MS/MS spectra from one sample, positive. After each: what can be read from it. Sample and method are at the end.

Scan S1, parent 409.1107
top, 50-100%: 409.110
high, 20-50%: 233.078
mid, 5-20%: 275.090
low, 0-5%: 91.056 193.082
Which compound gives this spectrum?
Likely formula C17H22O10 ([M+Na]+, ion C17H22NaO10+). It comes off at 177 s.
Assigned peaks: 409.110 = C17H22NaO10+ precursor; 233.078 = C11H14NaO4+

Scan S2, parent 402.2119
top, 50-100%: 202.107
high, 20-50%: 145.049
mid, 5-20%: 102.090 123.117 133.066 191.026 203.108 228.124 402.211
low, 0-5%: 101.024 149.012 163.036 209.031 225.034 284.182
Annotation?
Likely formula C19H31NO8 ([M+H]+, ion C19H32NO8+). Likely class: Carboxylic acids and derivatives. It comes off at 138 s.
Possible structures for C19H31NO8 [M+H]+ (probability): 0.22 CC1(C)CC(OC(=O)CCC(=O)O)CC(C)(C)N1CCOC(=O)CCC(=O)O (in silico); 0.78 none of these
Assigned peaks: 402.211 = C19H32NO8+ precursor; 202.107 = C9H16NO4+; 145.049 = C6H9O4+; 133.066 = C9H9O+; 123.117 = C9H15+; 102.090 = C5H12NO+; 101.024 = C4H5O3+

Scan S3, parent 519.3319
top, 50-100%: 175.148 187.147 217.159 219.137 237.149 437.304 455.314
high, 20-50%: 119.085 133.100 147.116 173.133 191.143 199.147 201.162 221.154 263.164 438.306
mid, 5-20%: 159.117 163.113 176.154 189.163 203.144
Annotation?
Likely formula C30H46O7 ([M+H]+, ion C30H47O7+). It comes off at 283 s.
Assigned peaks: 455.314 = C29H43O4+ loss of CH2O2 + H2O; 437.304 = C29H41O3+ loss of CH6O4; 263.164 = C16H23O3+; 237.149 = C14H21O3+; 221.154 = C14H21O2+; 217.159 = C15H21O+; 203.144 = C14H19O+; 191.143 = C13H19O+; 187.147 = C14H19+; 175.148 = C13H19+; 173.133 = C13H17+; 159.117 = C12H15+; 147.116 = C11H15+; 119.085 = C9H11+

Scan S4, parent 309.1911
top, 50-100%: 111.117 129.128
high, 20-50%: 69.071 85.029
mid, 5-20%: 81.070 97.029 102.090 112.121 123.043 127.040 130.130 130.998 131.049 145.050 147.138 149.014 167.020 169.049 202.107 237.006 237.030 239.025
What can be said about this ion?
Likely formula C14H28O7 ([M+H]+, ion C14H29O7+). Likely class: Fatty Acyls. It comes off at 194 s.
Assigned peaks: 169.049 = C8H9O4+; 147.138 = C8H19O2+; 145.050 = C6H9O4+; 131.049 = C9H7O+; 130.998 = C4H3O5+; 129.128 = C8H17O+; 123.043 = C7H7O2+; 111.117 = C8H15+; 97.029 = C5H5O2+; 85.029 = C4H5O2+; 81.070 = C6H9+

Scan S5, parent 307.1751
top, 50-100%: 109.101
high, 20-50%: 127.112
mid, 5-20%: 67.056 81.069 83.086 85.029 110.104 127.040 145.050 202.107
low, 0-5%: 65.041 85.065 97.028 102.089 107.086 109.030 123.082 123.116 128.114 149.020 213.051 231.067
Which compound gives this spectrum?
Composition C14H27O7+; not identified further. It comes off at 173 s.
Assigned peaks: 145.050 = C6H9O4+; 127.112 = C8H15O+; 127.040 = C6H7O3+; 109.101 = C8H13+; 85.029 = C4H5O2+; 83.086 = C6H11+; 81.069 = C6H9+

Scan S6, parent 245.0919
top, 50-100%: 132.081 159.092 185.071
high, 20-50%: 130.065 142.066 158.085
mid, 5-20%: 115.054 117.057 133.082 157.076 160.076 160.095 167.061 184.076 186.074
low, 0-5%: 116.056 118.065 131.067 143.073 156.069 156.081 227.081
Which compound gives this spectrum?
Composition C13H13N2O3+; not identified further. Likely class: Indoles and derivatives. It comes off at 188 s.
Assigned peaks: 185.071 = C11H9N2O+ loss of C2H4O2; 184.076 = C12H10NO+ loss of CH3NO2; 160.076 = C10H10NO+ loss of C3H3NO2; 159.092 = C10H11N2+ loss of C3H2O3; 158.085 = C10H10N2+•; 157.076 = C10H9N2+ loss of C3H4O3; 156.081 = C11H10N+ loss of C2H3NO3; 142.066 = C10H8N+; 132.081 = C9H10N+; 130.065 = C9H8N+; 115.054 = C9H7+

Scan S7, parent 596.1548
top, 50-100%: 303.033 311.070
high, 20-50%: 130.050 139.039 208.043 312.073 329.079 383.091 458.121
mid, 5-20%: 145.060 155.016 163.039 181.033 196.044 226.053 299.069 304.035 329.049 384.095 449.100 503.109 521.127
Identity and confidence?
Likely formula C25H29N3O12S ([M+H]+, ion C25H30N3O12S+). Likely class: Carboxylic acids and derivatives. It comes off at 52 s.
Possible structures for C25H29N3O12S [M+H]+ (probability): 0.09 NC(CCC(=O)NC(CSc1c(C2Oc3cc(O)cc(O)c3CC2O)ccc(O)c1O)C(=O)NCC(=O)O)C(=O)O (in silico); 0.06 NC(CCC(=O)NC(CSc1cc(C2Oc3cc(O)cc(O)c3CC2O)cc(O)c1O)C(=O)NCC(=O)O)C(=O)O (in silico); 0.85 none of these
Assigned peaks: 521.127 = C22H23N3O12+•; 503.109 = C20H25NO12S+•; 449.100 = C20H21N2O8S+; 329.079 = C13H17N2O6S+; 303.033 = C9H9N3O9+•; 226.053 = C10H12NO3S+; 208.043 = C10H10NO2S+; 163.039 = C9H7O3+; 155.016 = C7H7O2S+; 145.060 = C5H9N2O3+; 139.039 = C7H7O3+; 130.050 = C5H8NO3+

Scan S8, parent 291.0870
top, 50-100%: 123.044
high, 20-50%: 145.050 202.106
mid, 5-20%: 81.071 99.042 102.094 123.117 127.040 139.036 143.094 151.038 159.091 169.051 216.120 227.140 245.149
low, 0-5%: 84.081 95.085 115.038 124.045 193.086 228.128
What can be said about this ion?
Likely formula C15H14O6 ([M+H]+, ion C15H15O6+). It comes off at 195 s.
Possible structures for C15H14O6 [M+H]+ (probability): 0.11 3-Hydroxyphloretin, O=C(CCc1ccc(O)c(O)c1)c1c(O)cc(O)cc1O; 0.89 none of these
Assigned peaks: 193.086 = C11H13O3+ loss of C4H2O3; 151.038 = C8H7O3+; 145.050 = C6H9O4+; 123.044 = C7H7O2+; 95.085 = C7H11+

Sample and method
Source given for the study: food metagenome
MS platform: maXis
Extract: ethanol
Method: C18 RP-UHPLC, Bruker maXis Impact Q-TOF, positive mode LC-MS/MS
Material: food and beverage
Data set: Global Foodomics dataset 3500
Tags: food
